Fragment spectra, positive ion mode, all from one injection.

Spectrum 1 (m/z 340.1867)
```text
59.989 ... 4.0
60.926 ... 3.9
69.070 ... 4.7 (C5H9+)
70.066 ... 9.4 (C4H8N+)
84.081 ... 11.6 (C5H10N+)
86.097 ... 15.6 (C5H12N+)
86.111 ... 4.7
110.072 ... 5.2 (C5H8N3+)
136.077 ... 4.3 (C8H10NO+)
138.091 ... 12.5 (C8H12NO+)
164.071 ... 28.2 (C9H10NO2+)
165.066 ... 13.7 (C8H9N2O2+)
165.102 ... 7.0 (C9H13N2O+)
181.097 ... 72.3 (C9H13N2O2+)
182.081 ... 17.9 (C9H12NO3+)
182.097 ... 5.3 (C13H12N+)
243.134 ... 5.3 (C11H19N2O4+)
265.085 ... 6.1
277.154 ... 16.7 (C15H21N2O3+)
294.181 ... 27.0 (C15H24N3O3+)
299.088 ... 7.4
305.152 ... 5.0
323.095 ... 7.9
323.160 ... 100.0 (C16H23N2O5+)
323.195 ... 8.1
324.164 ... 6.2
340.187 ... 73.3 (C16H26N3O5+ (precursor))
```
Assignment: Ion formula probably C16H26N3O5+. (p = 0.66). RT 200 s.

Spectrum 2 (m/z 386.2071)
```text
50.054 ... 5.5
64.970 ... 5.6
70.066 ... 19.4 (C4H8N+)
72.081 ... 46.0 (C4H10N+)
77.881 ... 5.8
84.081 ... 16.0 (C5H10N+)
86.097 ... 12.5 (C5H12N+)
107.049 ... 20.7 (C7H7O+)
107.060 ... 9.6 (C6H7N2+)
108.053 ... 8.4
116.024 ... 7.2
127.039 ... 8.5 (C6H7O3+)
149.060 ... 24.0 (C9H9O2+)
182.929 ... 8.1
209.107 ... 26.0 (C14H13N2+)
220.133 ... 100.0 (C13H18NO2+)
221.136 ... 32.4
237.159 ... 63.5 (C13H21N2O2+)
238.162 ... 8.8
322.191 ... 9.8 (C20H24N3O+)
368.196 ... 59.8 (C21H26N3O3+)
369.202 ... 10.5
381.240 ... 7.1
386.211 ... 48.6 (C21H28N3O4+ (precursor))
```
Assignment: Ion formula probably C21H28N3O4+. (p = 0.76). RT 201 s.

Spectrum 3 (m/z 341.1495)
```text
54.957 ... 5.4
69.070 ... 7.0 (C5H9+)
70.066 ... 11.8 (C4H8N+)
84.081 ... 48.9 (C5H10N+)
86.097 ... 19.4 (C5H12N+)
115.905 ... 6.5
116.071 ... 12.1 (C5H10NO2+)
121.861 ... 7.0
144.049 ... 6.3
148.039 ... 6.7 (C8H6NO2+)
148.112 ... 13.1 (C10H14N+)
154.087 ... 8.9 (C8H12NO2+)
166.087 ... 9.0 (C9H12NO2+)
181.097 ... 8.4 (C9H13N2O2+)
182.082 ... 11.6 (C9H12NO3+)
194.250 ... 7.1
197.128 ... 17.8
223.105 ... 7.1
226.086 ... 14.6 (C14H12NO2+)
243.134 ... 21.9
250.122 ... 20.6 (C17H16NO+)
266.117 ... 16.3 (C17H16NO2+)
277.133 ... 27.7 (C18H17N2O+)
278.117 ... 100.0 (C18H16NO2+)
279.119 ... 7.7
295.144 ... 88.5 (C18H19N2O2+)
341.150 ... 45.0 (C19H21N2O4+ (precursor))
```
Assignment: Best formula C19H20N2O4 as [M+H]+; not identified further. RT 202 s.

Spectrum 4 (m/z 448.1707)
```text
59.009 ... 5.1
66.914 ... 6.3
70.066 ... 24.5 (C4H8N+)
79.887 ... 5.7
84.081 ... 9.4 (C5H10N+)
86.097 ... 19.2 (C5H12N+)
116.071 ... 11.2 (C5H10NO2+)
120.081 ... 9.0 (C8H10N+)
183.077 ... 6.6 (C8H11N2O3+)
228.102 ... 100.0 (C14H14NO2+)
269.128 ... 6.4
315.133 ... 48.7 (C17H19N2O4+)
325.118 ... 16.7 (C18H17N2O4+)
339.298 ... 7.0
343.126 ... 7.4
393.852 ... 7.5
412.150 ... 25.2 (C21H22N3O6+)
430.157 ... 8.2
```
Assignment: Best formula C21H25N3O8 as [M+H]+; not identified further. RT 206 s.

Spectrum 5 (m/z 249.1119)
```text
117.071 ... 2.3 (C9H9+)
129.070 ... 9.7 (C10H9+)
131.086 ... 14.1 (C10H11+)
133.102 ... 4.1 (C10H13+)
141.070 ... 3.8 (C11H9+)
144.057 ... 4.5 (C10H8O+•)
145.065 ... 3.6 (C10H9O+)
146.074 ... 2.1
153.070 ... 3.0 (C12H9+)
157.065 ... 7.0 (C11H9O+)
159.081 ... 24.0 (C11H11O+)
161.096 ... 8.5 (C11H13O+)
170.073 ... 5.0 (C12H10O+•)
171.081 ... 5.4 (C12H11O+)
173.060 ... 2.7 (C11H9O2+)
174.067 ... 3.0 (C11H10O2+•)
175.075 ... 4.2 (C11H11O2+)
187.075 ... 23.7 (C12H11O2+)
189.091 ... 12.2 (C12H13O2+)
199.077 ... 2.1
203.070 ... 2.2 (C12H11O3+)
204.077 ... 11.0 (C12H12O3+•)
216.077 ... 4.8 (C13H12O3+•)
219.103 ... 2.5 (C13H15O3+)
221.117 ... 2.4 (C13H17O3+)
226.956 ... 2.3
231.101 ... 7.8 (C14H15O3+)
249.112 ... 100.0 (C14H17O4+ (precursor))
```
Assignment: Composition C14H17O4+; not identified further. (p = 1.00). RT 207 s.

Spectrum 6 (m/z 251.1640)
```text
55.907 ... 2.9
67.055 ... 4.7 (C5H7+)
69.071 ... 5.2 (C5H9+)
79.055 ... 3.8 (C6H7+)
81.070 ... 12.5 (C6H9+)
93.070 ... 9.4 (C7H9+)
95.086 ... 7.4 (C7H11+)
105.070 ... 4.6 (C8H9+)
107.086 ... 11.9 (C8H11+)
109.101 ... 26.0 (C8H13+)
121.101 ... 9.8 (C9H13+)
125.096 ... 24.8 (C8H13O+)
131.086 ... 12.1 (C10H11+)
135.080 ... 5.6 (C9H11O+)
145.102 ... 4.4 (C11H13+)
147.117 ... 8.4 (C11H15+)
149.096 ... 8.2 (C10H13O+)
187.148 ... 26.3 (C14H19+)
205.159 ... 33.8 (C14H21O+)
215.143 ... 4.6 (C15H19O+)
233.153 ... 30.7 (C15H21O2+)
234.276 ... 4.9
251.163 ... 100.0 (C15H23O3+ (precursor))
```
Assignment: C15H23O3+; most likely C15H22O3 as [M+H]+. No structure assigned. (p = 0.93). RT 209 s.

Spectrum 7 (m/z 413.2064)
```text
70.066 ... 9.1 (C4H8N+)
71.006 ... 2.2
72.081 ... 7.5 (C4H10N+)
75.935 ... 2.8
84.081 ... 3.8
86.097 ... 6.1 (C5H12N+)
87.092 ... 3.3
145.028 ... 29.2 (C9H5O2+)
147.044 ... 7.6 (C9H7O2+)
177.055 ... 100.0 (C10H9O3+)
178.058 ... 6.1
183.192 ... 2.8
208.111 ... 2.8
220.133 ... 11.3 (C13H18NO2+)
236.874 ... 3.3
237.159 ... 40.2 (C13H21N2O2+)
248.835 ... 3.2
255.149 ... 7.7 (C16H19N2O+)
263.139 ... 3.7
267.171 ... 5.6 (C14H23N2O3+)
366.203 ... 4.3
395.241 ... 6.3
```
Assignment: C23H29N2O5+; most likely C23H28N2O5 as [M+H]+. No structure assigned. (p = 0.90). RT 213 s.
Ranked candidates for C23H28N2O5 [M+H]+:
  COc1cc(C=CC(=O)NCCCCNC(=O)CCc2ccc(O)cc2)ccc1O (in silico): 0.16
  COc1cc(C=CC(=O)N(CCCCN)C(=O)CCc2ccc(O)cc2)ccc1O (in silico): 0.04
  other: 0.80

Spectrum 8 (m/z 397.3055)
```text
50.020 ... 8.4
70.066 ... 36.6 (C4H8N+)
72.081 ... 61.1 (C4H10N+)
81.070 ... 20.7 (C6H9+)
84.081 ... 20.1 (C5H10N+)
86.097 ... 18.6 (C5H12N+)
141.173 ... 13.0
290.209 ... 15.0
317.857 ... 11.5
344.259 ... 27.1 (C22H34NO2+)
361.285 ... 46.4 (C22H37N2O2+)
379.296 ... 100.0 (C22H39N2O3+)
397.306 ... 57.1 (C22H41N2O4+ (precursor))
```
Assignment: C22H41N2O4+; most likely C22H40N2O4 as [M+H]+. No structure assigned. Likely class: Fatty Acyls. (p = 0.86). RT 214 s.
Ranked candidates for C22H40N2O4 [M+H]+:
  CCCCCC(O)C=CC1C(O)CC(=O)C1CCCCC(=O)NCCCCN (in silico): 0.13
  other: 0.87

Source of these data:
Organism: Rattus norvegicus
Acquired on: Q Exactive
Preparation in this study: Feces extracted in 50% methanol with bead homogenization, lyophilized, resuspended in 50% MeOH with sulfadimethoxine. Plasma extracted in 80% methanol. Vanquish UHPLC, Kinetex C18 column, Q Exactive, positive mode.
Sample metadata: method: C18 reverse phase, positive mode, Q Exactive; material: feces; strain: Sprague Dawley; treatment: prebiotic diet (GOS and polydextrose); extract: methanol-water methanol-water (1:1); latitude and longitude as deposited: 42.06 N, 87.67 W; time: time point 1
Data set: ONR Primary - Stool and Plasma
Tags: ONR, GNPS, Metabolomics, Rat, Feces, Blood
